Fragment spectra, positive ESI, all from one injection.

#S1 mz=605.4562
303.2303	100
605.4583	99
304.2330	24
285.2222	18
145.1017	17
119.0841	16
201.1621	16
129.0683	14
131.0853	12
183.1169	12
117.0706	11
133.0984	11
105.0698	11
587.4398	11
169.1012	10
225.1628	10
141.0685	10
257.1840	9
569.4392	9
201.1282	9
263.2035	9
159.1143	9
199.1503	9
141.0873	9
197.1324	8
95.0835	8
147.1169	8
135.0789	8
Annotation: The ion is C40H61O4+. RT 470 s.
Peaks:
605.4583 precursor
303.2303 C20H31O2+
225.1628 C17H21+
197.1324 C15H17+
183.1169 C14H15+
169.1012 C13H13+
147.1169 C11H15+
145.1017 C11H13+
131.0853 C10H11+
117.0706 C9H9+
105.0698 C8H9+

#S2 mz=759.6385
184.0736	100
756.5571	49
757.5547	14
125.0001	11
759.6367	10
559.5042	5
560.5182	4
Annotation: SM 38:1;O2, C43H87N2O6P, [M+H]+; sphingomyelin by its class-specific fragments. RT 854 s.
Peaks:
759.6367 precursor
184.0736 C5H15NO4P+
125.0001 C2H6O4P+

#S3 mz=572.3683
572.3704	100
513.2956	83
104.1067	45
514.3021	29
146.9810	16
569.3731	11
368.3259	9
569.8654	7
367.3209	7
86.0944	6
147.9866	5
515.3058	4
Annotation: C28H56NNaO7P+; most likely C28H56NO7P as [M+Na]+. No structure assigned. Likely class: Glycerophospholipids. RT 503 s.
Peaks:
572.3704 precursor
513.2956 C25H47NaO7P+ loss of C3H9N
367.3209 C23H43O3+
146.9810 C2H5NaO4P+
104.1067 C5H14NO+

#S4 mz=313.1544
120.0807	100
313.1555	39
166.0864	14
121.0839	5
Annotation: Level 2: Phe-Phe | C18H20N2O3 | [M+H]+ | NC(Cc1ccccc1)C(O)=NC(Cc1ccccc1)C(=O)O. Compound class: Carboxylic acids and derivatives. RT 149 s.
Peaks:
313.1555 precursor
166.0864 C9H12NO2+
120.0807 C8H10N+ phenylalanine immonium

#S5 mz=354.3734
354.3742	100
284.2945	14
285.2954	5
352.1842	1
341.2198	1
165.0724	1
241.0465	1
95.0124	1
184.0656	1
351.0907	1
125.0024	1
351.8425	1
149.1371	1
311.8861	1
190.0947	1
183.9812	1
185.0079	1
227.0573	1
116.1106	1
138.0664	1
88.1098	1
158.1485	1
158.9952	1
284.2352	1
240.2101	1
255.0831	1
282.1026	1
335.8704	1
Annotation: C23H48NO+; most likely C23H47NO as [M+H]+. No structure assigned. RT 716 s.
Peaks:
354.3742 precursor
284.2945 C18H38NO+ loss of C5H10

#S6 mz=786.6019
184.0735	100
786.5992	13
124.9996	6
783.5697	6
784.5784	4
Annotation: The ion is C44H85NO8P+. Likely class: Glycerophospholipids. RT 833 s.
Peaks:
786.5992 precursor
184.0735 C5H15NO4P+
124.9996 C2H6O4P+

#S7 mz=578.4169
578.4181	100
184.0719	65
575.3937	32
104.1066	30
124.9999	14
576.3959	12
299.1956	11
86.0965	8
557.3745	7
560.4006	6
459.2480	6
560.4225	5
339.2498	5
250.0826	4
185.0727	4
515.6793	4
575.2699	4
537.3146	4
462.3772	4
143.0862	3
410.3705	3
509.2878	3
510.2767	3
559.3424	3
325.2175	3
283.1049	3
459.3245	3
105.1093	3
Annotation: [M+H]+ of LPC 22:1, C30H60NO7P (rule-based lipid annotation). RT 558 s.
Peaks:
578.4181 precursor
250.0826 C9H17NO5P+
184.0719 C9H12O4+•
143.0862 C11H11+
124.9999 C2H6O4P+
104.1066 C5H14NO+
86.0965 C5H12N+

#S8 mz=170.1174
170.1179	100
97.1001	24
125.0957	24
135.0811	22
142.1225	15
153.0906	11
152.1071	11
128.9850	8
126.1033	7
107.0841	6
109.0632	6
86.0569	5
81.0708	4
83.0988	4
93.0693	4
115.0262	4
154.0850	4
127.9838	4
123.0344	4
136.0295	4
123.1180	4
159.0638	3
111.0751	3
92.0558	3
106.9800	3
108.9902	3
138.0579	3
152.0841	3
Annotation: The ion is C9H16NO2+. RT 136 s.
Peaks:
170.1179 precursor
154.0850 C8H12NO2+ loss of CH4
153.0906 C9H13O2+ loss of NH3
152.1071 C9H14NO+ loss of H2O
142.1225 C8H16NO+ loss of CO
135.0811 C9H11O+ loss of H2O + NH3
125.0957 C8H13O+ loss of CH3NO
97.1001 C7H13+ loss of C2H3NO2
93.0693 C7H9+ loss of C2H7NO2
Structure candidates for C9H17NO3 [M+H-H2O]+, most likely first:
7% 9-amino-9-oxononanoic acid, NC(=O)CCCCCCCC(=O)O
5% 8-amino-7-oxononanoic acid, CC(N)C(=O)CCCCCC(=O)O
88% not listed

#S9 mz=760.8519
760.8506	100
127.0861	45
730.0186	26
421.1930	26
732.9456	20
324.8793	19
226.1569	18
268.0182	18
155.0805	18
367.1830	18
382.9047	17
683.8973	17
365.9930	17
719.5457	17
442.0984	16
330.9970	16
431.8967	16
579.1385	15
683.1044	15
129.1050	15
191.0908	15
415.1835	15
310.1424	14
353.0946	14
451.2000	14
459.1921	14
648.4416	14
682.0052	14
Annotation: No annotation. RT 146 s.

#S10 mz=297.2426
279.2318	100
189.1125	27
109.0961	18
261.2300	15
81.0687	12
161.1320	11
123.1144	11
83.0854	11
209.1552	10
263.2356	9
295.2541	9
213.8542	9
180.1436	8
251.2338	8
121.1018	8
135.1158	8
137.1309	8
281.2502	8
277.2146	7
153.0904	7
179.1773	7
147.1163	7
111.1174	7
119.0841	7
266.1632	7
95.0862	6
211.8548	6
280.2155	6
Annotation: The ion is C18H33O3+. RT 676 s.
Peaks:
279.2318 C18H31O2+ loss of H2O
161.1320 C12H17+
153.0904 C9H13O2+
147.1163 C11H15+
135.1158 C10H15+
121.1018 C9H13+
111.1174 C8H15+
95.0862 C7H11+
83.0854 C6H11+

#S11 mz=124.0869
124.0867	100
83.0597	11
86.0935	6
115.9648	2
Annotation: The ion is C6H10N3+. RT 651 s.
Peaks:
124.0867 precursor
83.0597 C4H7N2+ loss of C2H3N

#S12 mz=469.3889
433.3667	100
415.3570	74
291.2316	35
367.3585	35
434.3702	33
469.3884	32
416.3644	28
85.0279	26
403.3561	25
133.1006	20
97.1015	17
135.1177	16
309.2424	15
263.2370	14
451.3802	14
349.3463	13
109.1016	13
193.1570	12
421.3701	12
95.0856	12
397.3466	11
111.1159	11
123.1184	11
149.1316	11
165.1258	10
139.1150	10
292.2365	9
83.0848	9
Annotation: Tentative composition C28H53O5+. RT 611 s.
Peaks:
469.3884 precursor
433.3667 C28H49O3+ loss of 2 H2O
416.3644 C28H48O2+•
415.3570 C28H47O2+ loss of 3 H2O
403.3561 C27H47O2+ loss of CH6O3
397.3466 C28H45O+ loss of H8O4
349.3463 C24H45O+
309.2424 C19H33O3+
263.2370 C18H31O+
149.1316 C11H17+
133.1006 C10H13+
111.1159 C8H15+
109.1016 C8H13+
97.1015 C7H13+
95.0856 C7H11+
85.0279 C4H5O2+
83.0848 C6H11+

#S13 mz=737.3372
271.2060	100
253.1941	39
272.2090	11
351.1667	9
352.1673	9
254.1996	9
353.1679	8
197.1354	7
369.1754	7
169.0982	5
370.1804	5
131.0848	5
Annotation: The ion is C38H57O10S2+. Likely class: Steroids and steroid derivatives. RT 262 s.
Peaks:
271.2060 C19H27O+
253.1941 C19H25+
197.1354 C12H21S+
131.0848 C10H11+
Structure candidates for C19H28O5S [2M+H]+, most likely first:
30% dehydroepiandrosterone sulfate, CC12CCC3C(CC=C4CC(OS(=O)(=O)O)CCC43C)C1CCC2=O
10% CC1CC2C(CC=C3CC(OS(=O)(=O)O)CCC32C)C2CCC(=O)C12
60% not listed

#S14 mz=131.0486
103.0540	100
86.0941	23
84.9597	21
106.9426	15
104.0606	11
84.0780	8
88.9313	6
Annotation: The ion is C9H7O+. RT 66 s.
Peaks:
103.0540 C8H7+ loss of CO
Structure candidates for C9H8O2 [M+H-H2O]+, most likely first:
30% Cinnamic acid, O=C(O)C=Cc1ccccc1
70% not listed

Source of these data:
Source: Homo sapiens
Instrument: maXis 4G
Preparation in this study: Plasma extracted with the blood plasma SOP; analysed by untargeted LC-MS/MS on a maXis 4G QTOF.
Clinical group: healthy
Material: blood plasma
Data set: Nobel twin study blood plasma
